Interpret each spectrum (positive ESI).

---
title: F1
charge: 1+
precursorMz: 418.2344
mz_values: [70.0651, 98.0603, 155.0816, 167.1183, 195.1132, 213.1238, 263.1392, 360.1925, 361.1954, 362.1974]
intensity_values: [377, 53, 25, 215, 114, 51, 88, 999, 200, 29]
Likely formula C22H31N3O5 ([M+H]+, ion C22H32N3O5+). Class: Carboxylic acids and derivatives. Confidence 0.98. RT 8.4 min.
Structure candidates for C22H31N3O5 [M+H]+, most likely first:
- CC(=O)CC(C)(C)NCC(=O)N1CCCC1C(=O)NC(Cc1ccccc1)C(=O)O (in silico) 15%
- something else 85%
Peak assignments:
- 360.1925 C19H26N3O4+ (C3H6O lost)
- 263.1392 C14H19N2O3+ (C8H13NO2 lost)
- 213.1238 C10H17N2O3+
- 195.1132 C10H15N2O2+
- 167.1183 C9H15N2O+
- 98.0603 C5H8NO+
- 70.0651 C4H8N+

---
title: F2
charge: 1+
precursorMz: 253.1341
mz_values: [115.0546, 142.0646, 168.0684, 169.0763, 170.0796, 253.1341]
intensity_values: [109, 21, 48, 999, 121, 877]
Likely formula C16H16N2O ([M+H]+, ion C16H17N2O+). Confidence 0.78. RT 8.7 min.
Peak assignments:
- 253.1341 C16H17N2O+ precursor
- 169.0763 C11H9N2+ (C5H8O lost)
- 115.0546 C9H7+ (C7H10N2O lost)

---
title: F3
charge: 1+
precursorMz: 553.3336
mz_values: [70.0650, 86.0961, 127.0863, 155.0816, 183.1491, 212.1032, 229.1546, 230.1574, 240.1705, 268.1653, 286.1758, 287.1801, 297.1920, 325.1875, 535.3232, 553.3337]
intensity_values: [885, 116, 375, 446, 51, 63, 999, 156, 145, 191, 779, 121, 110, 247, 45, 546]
Likely formula C26H44N6O7 ([M+H]+, ion C26H45N6O7+). Class: Polypeptides. Confidence 0.95. RT 8.7 min.
Peak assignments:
- 553.3337 C26H45N6O7+ precursor
- 535.3232 C26H43N6O6+ (H2O lost)
- 325.1875 C15H25N4O4+
- 286.1758 C13H24N3O4+
- 268.1653 C13H22N3O3+
- 240.1705 C12H22N3O2+
- 229.1546 C11H21N2O3+
- 212.1032 C9H14N3O3+
- 183.1491 C10H19N2O+
- 155.0816 C7H11N2O2+
- 127.0863 C6H11N2O+
- 86.0961 C5H12N+
- 70.0650 C4H8N+

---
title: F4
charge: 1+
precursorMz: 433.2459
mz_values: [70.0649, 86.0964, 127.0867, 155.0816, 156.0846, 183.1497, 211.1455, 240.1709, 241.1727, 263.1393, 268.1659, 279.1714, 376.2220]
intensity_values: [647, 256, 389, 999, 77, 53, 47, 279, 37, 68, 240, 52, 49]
Likely formula C22H32N4O5 ([M+H]+, ion C22H33N4O5+). Class: Polypeptides. Confidence 0.98. RT 8.7 min.
Peak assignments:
- 376.2220 C20H30N3O4+ (C2H3NO lost)
- 279.1714 C15H23N2O3+ (C7H10N2O2 lost)
- 268.1659 C13H22N3O3+ (C9H11NO2 lost)
- 263.1393 C14H19N2O3+ (C8H14N2O2 lost)
- 240.1709 C12H22N3O2+ (C10H11NO3 lost)
- 211.1455 C11H19N2O2+
- 183.1497 C10H19N2O+
- 155.0816 C7H11N2O2+
- 127.0867 C6H11N2O+
- 86.0964 C5H12N+
- 70.0649 C4H8N+

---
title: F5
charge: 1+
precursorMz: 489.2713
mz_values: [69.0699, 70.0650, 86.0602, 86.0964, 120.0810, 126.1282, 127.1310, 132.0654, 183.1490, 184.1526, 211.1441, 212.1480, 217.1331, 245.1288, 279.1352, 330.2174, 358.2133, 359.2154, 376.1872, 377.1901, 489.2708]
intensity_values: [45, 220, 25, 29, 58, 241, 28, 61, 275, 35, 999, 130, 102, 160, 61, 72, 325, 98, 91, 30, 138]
Likely formula C25H36N4O6 ([M+H]+, ion C25H37N4O6+). Class: Carboxylic acids and derivatives. Confidence 0.99. RT 8.5 min.
Structure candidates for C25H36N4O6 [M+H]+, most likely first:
- CCC(C)C(N)C(=O)N1CCCC1C(=O)NC(Cc1ccccc1)C(=O)N1CC(O)CC1C(=O)O (in silico) 17%
- something else 83%
Peak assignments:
- 489.2708 C25H37N4O6+ precursor
- 376.1872 C19H26N3O5+ (C6H11NO lost)
- 358.2133 C20H28N3O3+ (C5H9NO3 lost)
- 330.2174 C19H28N3O2+ (C6H9NO4 lost)
- 279.1352 C14H19N2O4+
- 245.1288 C14H17N2O2+
- 217.1331 C13H17N2O+
- 211.1441 C11H19N2O2+
- 183.1490 C10H19N2O+
- 132.0654 C5H10NO3+
- 126.1282 C8H16N+
- 120.0810 C8H10N+
- 70.0650 C4H8N+
- 69.0699 C5H9+

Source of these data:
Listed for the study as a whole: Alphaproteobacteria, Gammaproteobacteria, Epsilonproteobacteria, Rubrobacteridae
Acquired on: maXis
Sample: extract: acetone extract of biomass; method: C18 reversed phase, positive ESI, maXis QToF; material: bacterial cells
Dataset: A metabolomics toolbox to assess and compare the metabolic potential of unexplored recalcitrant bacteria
